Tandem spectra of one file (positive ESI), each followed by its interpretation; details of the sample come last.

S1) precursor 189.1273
(69.034 89) C4H5O+
(91.055 96) C7H7+ (C6H10O lost)
(105.070 212) C8H9+ (C5H8O lost)
(119.086 400) C9H11+ (C4H6O lost)
(131.086 103) C10H11+ (C3H6O lost)
(133.101 163) C10H13+ (C3H4O lost)
(141.070 58) C11H9+ (C2H8O lost)
(145.101 76) C11H13+ (C2H4O lost)
(147.080 186) C10H11O+ (C3H6 lost)
(147.117 174) C11H15+ (C2H2O lost)
(156.093 306) C12H12+•
(159.081 182) C11H11O+ (C2H6 lost)
(160.088 67) C11H12O+•
(161.096 86) C11H13O+ (C2H4 lost)
(161.133 207) C12H17+ (CO lost)
(171.117 326) C13H15+ (H2O lost)
(174.104 345) C12H14O+•
(189.127 999) precursor
Composition C13H17O+; not identified further. Energy setting: 27.5.

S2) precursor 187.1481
(57.071 504) C4H9+
(91.055 43) C7H7+ (C7H12 lost)
(105.070 119) C8H9+ (C6H10 lost)
(117.070 71) C9H9+ (C5H10 lost)
(130.078 67)
(131.086 331) C10H11+ (C4H8 lost)
(143.086 60) C11H11+ (C3H8 lost)
(145.101 999) C11H13+ (C3H6 lost)
(159.117 34)
(187.148 256) precursor
Composition C14H19+; not identified further. Energy setting: 27.5.

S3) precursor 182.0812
(91.055 45) C7H7+ (C2H5NO3 lost)
(93.070 38)
(95.050 35)
(136.076 999) C8H10NO+ (CH2O2 lost)
(164.071 525) C9H10NO2+ (H2O lost)
Likely formula C9H11NO3 ([M+H]+, ion C9H12NO3+). Energy setting: 27.5.
Possible structures for C9H11NO3 [M+H]+ (probability): Tyrosine, NC(Cc1ccc(O)cc1)C(=O)O (0.13); not listed (0.87)

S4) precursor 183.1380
(55.055 124) C4H7+
(67.055 235) C5H7+
(69.071 120) C5H9+
(79.055 100) C6H7+
(81.071 717) C6H9+
(95.050 356) C6H7O+ (C5H12O lost)
(95.086 243) C7H11+ (C4H8O2 lost)
(105.070 179) C8H9+ (C3H10O2 lost)
(107.086 112) C8H11+ (C3H8O2 lost)
(109.102 124) C8H13+ (C3H6O2 lost)
(119.086 103) C9H11+ (C2H8O2 lost)
(121.101 213) C9H13+ (C2H6O2 lost)
(123.044 293)
(123.117 999) C9H15+ (C2H4O2 lost)
(137.133 152) C10H17+ (CH2O2 lost)
(140.047 109)
(147.117 372) C11H15+ (2 H2O lost)
(165.128 166) C11H17O+ (H2O lost)
Composition C11H19O2+; not identified further. Energy setting: 27.5.
Possible structures (probability): 6-(3-hexenyl)tetrahydro-2H-pyran-2-one, CCC=CCCC1CCCC(=O)O1 as [M+H]+ (0.11); CC(O)CCCCCC1CCC(=O)O1 as [M+H-H2O]+ (in silico) (0.08); 4-Hydroxy-4-methyl-7-decenoic acid gamma-lactone, CCC=CCCC1(C)CCC(=O)O1 as [M+H]+ (0.03); not listed (0.78)

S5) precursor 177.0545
(53.039 43) C4H5+
(55.019 38)
(79.055 169) C6H7+ (C4H2O3 lost)
(81.034 83) C5H5O+ (C5H4O2 lost)
(91.055 110) C7H7+ (C3H2O3 lost)
(93.070 81) C7H9+ (C3O3 lost)
(95.050 75) C6H7O+ (C4H2O2 lost)
(103.055 205) C8H7+ (C2H2O3 lost)
(107.050 145) C7H7O+ (C3H2O2 lost)
(109.029 999) C6H5O2+ (C4H4O lost)
(121.065 116) C8H9O+ (C2O2 lost)
(131.049 89) C9H7O+ (CH2O2 lost)
(149.060 87) C9H9O2+ (CO lost)
(159.044 39)
(177.055 80) precursor
Composition C10H9O3+; not identified further. Energy setting: 27.5.

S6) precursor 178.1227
(118.065 67) C8H8N+ (C3H8O lost)
(119.073 86) C8H9N+•
(134.097 559) C9H12N+ (C2H4O lost)
(135.100 17)
(162.091 20)
(178.123 999) precursor
Likely formula C11H15NO ([M+H]+, ion C11H16NO+). Energy setting: 27.5.

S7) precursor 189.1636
(69.071 172) C5H9+
(81.071 172) C6H9+
(91.055 227) C7H7+ (C7H14 lost)
(93.070 103) C7H9+ (C7H12 lost)
(95.086 481) C7H11+ (C7H10 lost)
(105.070 503) C8H9+ (C6H12 lost)
(107.086 172) C8H11+ (C6H10 lost)
(119.086 719) C9H11+ (C5H10 lost)
(129.034 168)
(131.086 135) C10H11+ (C4H10 lost)
(133.101 599) C10H13+ (C4H8 lost)
(145.101 135) C11H13+ (C3H8 lost)
(147.081 150)
(147.117 464) C11H15+ (C3H6 lost)
(156.094 104)
(161.132 121) C12H17+ (C2H4 lost)
(171.117 118)
(189.164 999) precursor
Composition C14H21+; not identified further. Energy setting: 27.5.

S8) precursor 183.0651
(53.039 104) C4H5+
(56.966 93)
(65.039 57) C5H5+
(67.055 161) C5H7+
(79.055 69)
(81.071 95)
(91.055 110)
(93.070 88)
(95.050 999) C6H7O+ (C3H4O3 lost)
(95.086 72)
(97.029 68)
(105.045 64)
(123.044 755) C7H7O2+ (C2H4O2 lost)
(125.024 62) C6H5O3+ (C3H6O lost)
(140.047 289) C7H8O3+•
(141.055 95)
(155.070 194) C8H11O3+ (CO lost)
(183.065 60) precursor
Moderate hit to Syringaldehyde, COc1cc(C=O)cc(OC)c1O; C9H10O4 as [M+H]+. The formula is firmer than the structure. (Benzenoids / Phenols). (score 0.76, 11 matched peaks). Energy setting: 27.5.

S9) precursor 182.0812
(91.055 324) C7H7+ (C2H5NO3 lost)
(95.050 56) C6H7O+ (C3H5NO2 lost)
(118.065 31) C8H8N+ (CH2O2 + H2O lost)
(119.049 347) C8H7O+ (CH5NO2 lost)
(123.044 142) C7H7O2+ (C2H5NO lost)
(136.076 999) C8H10NO+ (CH2O2 lost)
(147.044 57) C9H7O2+ (H2O + NH3 lost)
(165.055 71) C9H9O3+ (NH3 lost)
(182.080 56) precursor
C9H11NO3, seen as [M+H]+. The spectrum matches Tyrosine, OC(=O)C(N)Cc1ccc(O)cc1 (MSI level 2). Ambiguous: 3-Hydroxyphenylalanine (NC(Cc1cccc(O)c1)C(=O)O) fits too. Energy setting: 27.5.

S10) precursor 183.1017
(56.966 152)
(67.055 403) C5H7+
(71.050 129) C4H7O+
(79.055 312) C6H7+
(81.071 165) C6H9+
(91.055 654) C7H7+ (C3H8O3 lost)
(93.070 562) C7H9+ (C3H6O3 lost)
(95.050 999) C6H7O+ (C4H8O2 lost)
(95.086 132) C7H11+ (C3H4O3 lost)
(119.049 184) C8H7O+ (C2H8O2 lost)
(119.086 267) C9H11+ (CH2O2 + H2O lost)
(123.044 606) C7H7O2+ (C3H8O lost)
(137.096 185) C9H13O+ (CH2O2 lost)
(140.047 197) C7H8O3+•
(141.055 156) C7H9O3+ (C3H6 lost)
(147.044 399)
(155.070 127) C8H11O3+ (C2H4 lost)
(183.101 151) precursor
Likely formula C10H14O3 ([M+H]+, ion C10H15O3+). Energy setting: 27.5.

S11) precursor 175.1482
(55.055 105) C4H7+
(56.966 61)
(67.055 60) C5H7+
(69.071 132) C5H9+
(79.055 89) C6H7+ (C7H12 lost)
(81.071 288) C6H9+ (C7H10 lost)
(91.055 251) C7H7+ (C6H12 lost)
(93.070 111) C7H9+ (C6H10 lost)
(95.086 170) C7H11+ (C6H8 lost)
(98.985 239)
(105.070 546) C8H9+ (C5H10 lost)
(107.086 138) C8H11+ (C5H8 lost)
(119.086 999) C9H11+ (C4H8 lost)
(131.086 111) C10H11+ (C3H8 lost)
(133.101 694) C10H13+ (C3H6 lost)
(143.054 80)
(147.117 219) C11H15+ (C2H4 lost)
(175.148 992) precursor
Composition C13H19+; not identified further. Energy setting: 27.5.
Possible structures for C13H20O [M+H-H2O]+ (probability): 2,5,5-trimethyl-1,3,6,7-tetrahydronaphthalen-2-ol, CC1(O)CC=C2C(=CCCC2(C)C)C1 (0.12); CC1=CC2=CC(O)CC(C)(C)C2CC1 (in silico) (0.03); not listed (0.85)

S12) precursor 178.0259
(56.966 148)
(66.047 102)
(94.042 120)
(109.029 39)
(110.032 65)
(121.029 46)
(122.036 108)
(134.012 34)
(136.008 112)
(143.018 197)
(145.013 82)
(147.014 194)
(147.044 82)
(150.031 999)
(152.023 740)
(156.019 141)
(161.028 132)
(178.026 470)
No confident match or formula. Energy setting: 27.5.

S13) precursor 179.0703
(67.055 333) C5H7+
(79.055 762) C6H7+
(81.071 725) C6H9+ (C4H2O3 lost)
(91.055 227) C7H7+ (C3H4O3 lost)
(95.050 417) C6H7O+ (C4H4O2 lost)
(103.055 151) C8H7+ (C2H4O3 lost)
(105.070 413) C8H9+ (C2H2O3 lost)
(107.050 217) C7H7O+ (C3H4O2 lost)
(109.029 184) C6H5O2+ (C4H6O lost)
(109.065 577) C7H9O+ (C3H2O2 lost)
(111.044 193) C6H7O2+ (C4H4O lost)
(111.081 390)
(133.065 365) C9H9O+ (CH2O2 lost)
(135.044 126) C8H7O2+ (C2H4O lost)
(137.060 284) C8H9O2+ (C2H2O lost)
(151.039 999) C8H7O3+ (C2H4 lost)
(151.075 156) C9H11O2+ (CO lost)
(179.070 275) precursor
Composition C10H11O3+; not identified further. Energy setting: 27.5.

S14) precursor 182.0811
(91.055 48)
(93.070 36) C7H9+ (C2H3NO3 lost)
(95.050 34) C6H7O+ (C3H5NO2 lost)
(136.076 999) C8H10NO+ (CH2O2 lost)
(140.070 32) C7H10NO2+ (C2H2O lost)
(164.071 500) C9H10NO2+ (H2O lost)
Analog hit: 3,4-dihydroxyphenylglycol | OCC(O)c1ccc(O)c(O)c1 | [M+H-H2O]+ | delta +29.0265 | +CH3N. That gives C9H12NO3+. The formula is firmer than the structure. Energy setting: 27.5.

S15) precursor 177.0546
(53.039 42) C4H5+
(55.019 35)
(79.055 170) C6H7+ (C4H2O3 lost)
(81.034 79) C5H5O+ (C5H4O2 lost)
(91.055 104) C7H7+ (C3H2O3 lost)
(93.070 103) C7H9+ (C3O3 lost)
(95.050 70) C6H7O+ (C4H2O2 lost)
(98.985 31)
(103.055 201) C8H7+ (C2H2O3 lost)
(107.050 165) C7H7O+ (C3H2O2 lost)
(109.029 999) C6H5O2+ (C4H4O lost)
(121.065 136) C8H9O+ (C2O2 lost)
(131.049 92) C9H7O+ (CH2O2 lost)
(145.028 32)
(149.060 121) C9H9O2+ (CO lost)
(159.044 39)
(177.055 122) precursor
Composition C10H9O3+; not identified further. Energy setting: 27.5.

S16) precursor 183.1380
(55.055 124) C4H7+
(67.055 235) C5H7+
(69.071 120) C5H9+
(79.055 100) C6H7+
(81.071 717) C6H9+
(95.050 356) C6H7O+ (C5H12O lost)
(95.086 243) C7H11+ (C4H8O2 lost)
(105.070 179) C8H9+ (C3H10O2 lost)
(107.086 112) C8H11+ (C3H8O2 lost)
(109.102 124) C8H13+ (C3H6O2 lost)
(119.086 103) C9H11+ (C2H8O2 lost)
(121.101 213) C9H13+ (C2H6O2 lost)
(123.044 293)
(123.117 999) C9H15+ (C2H4O2 lost)
(137.133 152) C10H17+ (CH2O2 lost)
(140.047 109)
(147.117 372) C11H15+ (2 H2O lost)
(165.128 166) C11H17O+ (H2O lost)
Composition C11H19O2+; not identified further. Energy setting: 27.5.
Possible structures (probability): 6-(3-hexenyl)tetrahydro-2H-pyran-2-one, CCC=CCCC1CCCC(=O)O1 as [M+H]+ (0.11); CC(O)CCCCCC1CCC(=O)O1 as [M+H-H2O]+ (in silico) (0.08); 4-Hydroxy-4-methyl-7-decenoic acid gamma-lactone, CCC=CCCC1(C)CCC(=O)O1 as [M+H]+ (0.03); not listed (0.78)

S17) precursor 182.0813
(67.055 206) C5H7+
(79.055 328) C6H7+
(81.071 406) C6H9+
(91.055 77) C7H7+ (C2H5NO3 lost)
(94.074 86)
(95.050 139) C6H7O+ (C3H5NO2 lost)
(97.065 95) C6H9O+ (C3H3NO2 lost)
(108.081 539) C7H10N+ (C2H2O3 lost)
(109.065 86) C7H9O+ (C2H3NO2 lost)
(123.044 90) C7H7O2+ (C2H5NO lost)
(125.060 270) C7H9O2+ (C2H3NO lost)
(126.055 309) C6H8NO2+ (C3H4O lost)
(126.092 183) C7H12NO+ (C2O2 lost)
(134.997 70)
(136.076 999) C8H10NO+ (CH2O2 lost)
(154.086 242) C8H12NO2+ (CO lost)
(164.070 793) C9H10NO2+ (H2O lost)
(182.081 826) precursor
Likely formula C9H11NO3 ([M+H]+, ion C9H12NO3+). Energy setting: 27.5.

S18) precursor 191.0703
(79.055 47) C6H7+
(91.055 116) C7H7+
(95.050 56) C6H7O+ (C5H4O2 lost)
(103.055 871) C8H7+ (C3H4O3 lost)
(105.070 65) C8H9+ (C3H2O3 lost)
(107.050 31) C7H7O+ (C4H4O2 lost)
(107.086 38) C8H11+ (C3O3 lost)
(115.055 99) C9H7+ (C2H4O3 lost)
(117.070 48) C9H9+ (C2H2O3 lost)
(119.086 84) C9H11+ (C2O3 lost)
(131.049 999) C9H7O+ (C2H4O2 lost)
(132.057 282) C9H8O+•
(135.080 55) C9H11O+ (C2O2 lost)
(148.052 36)
(159.044 400) C10H7O2+ (CH4O lost)
(163.076 75) C10H11O2+ (CO lost)
(177.055 84)
(191.070 575) precursor
Level 3: related to the [M+H-H2O]+ ion of Sinapyl alcohol, COc1cc(C=CCO)cc(OC)c1O, with -H2 (-2.0157 Da). That gives C11H11O3+. The scaffold is a hypothesis. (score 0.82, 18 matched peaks). Energy setting: 27.5.

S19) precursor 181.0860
(55.055 295) C4H7+
(69.034 460) C4H5O+
(79.055 418) C6H7+
(83.013 283) C4H3O2+ (C6H10O lost)
(83.050 999) C5H7O+ (C5H6O2 lost)
(91.055 276) C7H7+ (C3H6O3 lost)
(95.050 251) C6H7O+ (C4H6O2 lost)
(97.065 325) C6H9O+ (C4H4O2 lost)
(98.976 694)
(107.086 708) C8H11+ (C2H2O3 lost)
(111.044 574) C6H7O2+ (C4H6O lost)
(116.986 858)
(134.997 788)
(135.081 923) C9H11O+ (CH2O2 lost)
(153.091 858) C9H13O2+ (CO lost)
(163.039 265)
(163.075 263) C10H11O2+ (H2O lost)
(181.086 451) precursor
Composition C10H13O3+; not identified further. Energy setting: 27.5.

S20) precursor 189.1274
(69.034 196) C4H5O+
(91.055 155) C7H7+ (C6H10O lost)
(105.070 439) C8H9+ (C5H8O lost)
(119.086 655) C9H11+ (C4H6O lost)
(131.086 94) C10H11+ (C3H6O lost)
(133.101 208) C10H13+ (C3H4O lost)
(135.081 105) C9H11O+ (C4H6 lost)
(143.086 204) C11H11+ (C2H6O lost)
(145.101 99) C11H13+ (C2H4O lost)
(147.080 309) C10H11O+ (C3H6 lost)
(147.117 315) C11H15+ (C2H2O lost)
(156.094 261) C12H12+•
(159.081 100) C11H11O+ (C2H6 lost)
(161.097 104) C11H13O+ (C2H4 lost)
(161.133 304) C12H17+ (CO lost)
(171.117 352) C13H15+ (H2O lost)
(174.104 137) C12H14O+•
(189.127 999) precursor
Composition C13H17O+; not identified further. Energy setting: 27.5.

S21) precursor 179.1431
(55.055 289) C4H7+
(67.055 948) C5H7+
(69.071 186) C5H9+
(79.055 723) C6H7+
(81.034 213) C5H5O+ (C7H14 lost)
(81.071 999) C6H9+ (C6H10O lost)
(83.050 368) C5H7O+ (C7H12 lost)
(83.086 149) C6H11+ (C6H8O lost)
(91.055 496) C7H7+ (C5H12O lost)
(93.070 444) C7H9+ (C5H10O lost)
(95.086 713) C7H11+ (C5H8O lost)
(97.065 326) C6H9O+ (C6H10 lost)
(105.070 264) C8H9+ (C4H10O lost)
(107.086 138) C8H11+ (C4H8O lost)
(119.086 329) C9H11+ (C3H8O lost)
(133.101 218) C10H13+ (C2H6O lost)
(161.133 178) C12H17+ (H2O lost)
(179.143 561) precursor
Composition C12H19O+; not identified further. Energy setting: 27.5.

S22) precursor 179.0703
(67.055 212) C5H7+
(79.055 999) C6H7+
(81.071 454) C6H9+ (C4H2O3 lost)
(91.055 220) C7H7+ (C3H4O3 lost)
(95.050 287) C6H7O+ (C4H4O2 lost)
(95.086 75) C7H11+ (C3O3 lost)
(103.055 74) C8H7+ (C2H4O3 lost)
(105.070 450) C8H9+ (C2H2O3 lost)
(107.050 92) C7H7O+ (C3H4O2 lost)
(109.065 375) C7H9O+ (C3H2O2 lost)
(111.081 252)
(117.070 90)
(133.065 307) C9H9O+ (CH2O2 lost)
(137.060 207) C8H9O2+ (C2H2O lost)
(151.039 303) C8H7O3+ (C2H4 lost)
(151.075 88) C9H11O2+ (CO lost)
(161.060 75) C10H9O2+ (H2O lost)
(179.070 371) precursor
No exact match. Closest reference: 5,7-Dimethoxyphthalide, COc1cc2c(c(OC)c1)C(=O)OC2 ([M+H]+ 195.0652), shifted by -15.9949 (-O). So [M+H]+ of C10H10O3. Treat the relationship as a lead only. Energy setting: 27.5.

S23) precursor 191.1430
(69.034 116) C4H5O+
(79.055 103) C6H7+
(91.055 195) C7H7+
(93.070 152) C7H9+ (C6H10O lost)
(103.055 108) C8H7+ (C5H12O lost)
(105.070 360) C8H9+ (C5H10O lost)
(107.086 340) C8H11+ (C5H8O lost)
(119.086 194) C9H11+ (C4H8O lost)
(121.101 219) C9H13+ (C4H6O lost)
(131.086 404) C10H11+ (C3H8O lost)
(133.101 723) C10H13+ (C3H6O lost)
(135.081 172) C9H11O+ (C4H8 lost)
(145.101 195) C11H13+ (C2H6O lost)
(147.117 130) C11H15+ (C2H4O lost)
(149.133 164) C11H17+ (C2H2O lost)
(158.109 123) C12H14+•
(173.133 551) C13H17+ (H2O lost)
(191.143 999) precursor
Level 3: related to the [M+H-2H2O]+ ion of Dihydrojasmonic Acid, CCCCCC1C(=O)CCC1CC(=O)O, with +CH2 (+14.0157 Da). That gives C13H19O+. Reads as one more CH2 (methylated form or homolog). The formula is firmer than the structure. Energy setting: 27.5.

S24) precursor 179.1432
(55.055 262) C4H7+
(79.055 263) C6H7+
(81.071 451) C6H9+ (C6H10O lost)
(91.055 551) C7H7+ (C5H12O lost)
(93.070 536) C7H9+ (C5H10O lost)
(95.086 407) C7H11+ (C5H8O lost)
(105.070 415) C8H9+ (C4H10O lost)
(107.086 588) C8H11+ (C4H8O lost)
(109.065 671) C7H9O+ (C5H10 lost)
(119.086 355) C9H11+ (C3H8O lost)
(121.101 683) C9H13+ (C3H6O lost)
(123.081 436) C8H11O+ (C4H8 lost)
(125.096 251) C8H13O+ (C4H6 lost)
(133.101 392) C10H13+ (C2H6O lost)
(135.117 275) C10H15+ (C2H4O lost)
(147.044 605)
(161.133 715) C12H17+ (H2O lost)
(179.143 999) precursor
Composition C12H19O+; not identified further. Energy setting: 27.5.

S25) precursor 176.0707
(91.055 83) C7H7+ (C3H3NO2 lost)
(98.985 174)
(103.055 119) C8H7+ (C2H3NO2 lost)
(106.066 545) C7H8N+ (C3H2O2 lost)
(109.029 152) C6H5O2+ (C4H5N lost)
(116.986 79)
(117.034 75) C8H5O+ (C2H5NO lost)
(120.081 76) C8H10N+ (C2O2 lost)
(130.065 790) C9H8N+ (CH2O2 lost)
(132.045 999) C8H6NO+ (C2H4O lost)
(132.081 188) C9H10N+ (CO2 lost)
(134.997 119)
(145.028 103) C9H5O2+ (CH5N lost)
(146.060 261) C9H8NO+ (CH2O lost)
(148.076 746) C9H10NO+ (CO lost)
(149.060 79) C9H9O2+ (HCN lost)
(158.060 120) C10H8NO+ (H2O lost)
(176.071 490) precursor
Composition C10H10NO2+; not identified further. Energy setting: 27.5.

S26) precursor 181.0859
(55.055 105) C4H7+
(79.055 179) C6H7+
(83.050 151) C5H7O+ (C5H6O2 lost)
(91.055 184) C7H7+ (C3H6O3 lost)
(93.070 177) C7H9+ (C3H4O3 lost)
(98.976 157)
(105.070 84) C8H9+ (C2H4O3 lost)
(107.049 80) C7H7O+ (C3H6O2 lost)
(107.086 163) C8H11+ (C2H2O3 lost)
(116.986 177)
(117.070 106) C9H9+ (CH2O2 + H2O lost)
(121.065 75) C8H9O+ (C2H4O2 lost)
(127.039 999) C6H7O3+ (C4H6 lost)
(134.997 138)
(135.081 267) C9H11O+ (CH2O2 lost)
(151.076 64) C9H11O2+ (CH2O lost)
(163.075 178) C10H11O2+ (H2O lost)
(181.086 256) precursor
Likely formula C10H12O3 ([M+H]+, ion C10H13O3+). Energy setting: 27.5.

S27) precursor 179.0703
(67.055 227) C5H7+
(79.055 807) C6H7+
(81.071 999) C6H9+ (C4H2O3 lost)
(91.055 310) C7H7+ (C3H4O3 lost)
(93.070 127) C7H9+ (C3H2O3 lost)
(95.050 273) C6H7O+ (C4H4O2 lost)
(95.086 140) C7H11+ (C3O3 lost)
(105.070 762) C8H9+ (C2H2O3 lost)
(109.065 365) C7H9O+ (C3H2O2 lost)
(111.081 168)
(119.050 113) C8H7O+ (C2H4O2 lost)
(133.029 131) C8H5O2+ (C2H6O lost)
(133.065 608) C9H9O+ (CH2O2 lost)
(137.060 172) C8H9O2+ (C2H2O lost)
(151.039 209) C8H7O3+ (C2H4 lost)
(151.075 315) C9H11O2+ (CO lost)
(161.060 247) C10H9O2+ (H2O lost)
(179.070 544) precursor
Composition C10H11O3+; not identified further. Energy setting: 27.5.

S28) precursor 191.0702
(79.055 49) C6H7+
(91.055 123) C7H7+
(95.050 51) C6H7O+ (C5H4O2 lost)
(103.055 869) C8H7+ (C3H4O3 lost)
(105.070 60) C8H9+ (C3H2O3 lost)
(115.055 98) C9H7+ (C2H4O3 lost)
(117.070 40) C9H9+ (C2H2O3 lost)
(119.086 76) C9H11+ (C2O3 lost)
(131.049 999) C9H7O+ (C2H4O2 lost)
(132.057 293) C9H8O+•
(135.081 58) C9H11O+ (C2O2 lost)
(159.044 443) C10H7O2+ (CH4O lost)
(163.075 91) C10H11O2+ (CO lost)
(177.055 101)
(191.070 645) precursor
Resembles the [M+H-H2O]+ spectrum of Sinapyl alcohol (COc1cc(C=CCO)cc(OC)c1O, m/z 193.0859); the precursor differs by -H2. Ion formula C11H11O3+. The link is tentative. Energy setting: 27.5.

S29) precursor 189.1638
(67.055 73) C5H7+
(69.071 54) C5H9+
(79.055 64) C6H7+
(81.071 224) C6H9+
(91.055 156) C7H7+ (C7H14 lost)
(93.070 97) C7H9+ (C7H12 lost)
(95.086 387) C7H11+ (C7H10 lost)
(105.070 441) C8H9+ (C6H12 lost)
(107.086 146) C8H11+ (C6H10 lost)
(109.102 105) C8H13+ (C6H8 lost)
(119.086 999) C9H11+ (C5H10 lost)
(121.102 55) C9H13+ (C5H8 lost)
(131.086 71) C10H11+ (C4H10 lost)
(133.101 471) C10H13+ (C4H8 lost)
(147.117 276) C11H15+ (C3H6 lost)
(161.060 86)
(161.133 311) C12H17+ (C2H4 lost)
(189.164 550) precursor
Composition C14H21+; not identified further. Energy setting: 27.5.

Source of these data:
Source given for the study: Hydrangea macrophylla
MS platform: Q Exactive
Title: Reference metabolome of Hydrangea macrophylla, several tissues, redundant spectra removed
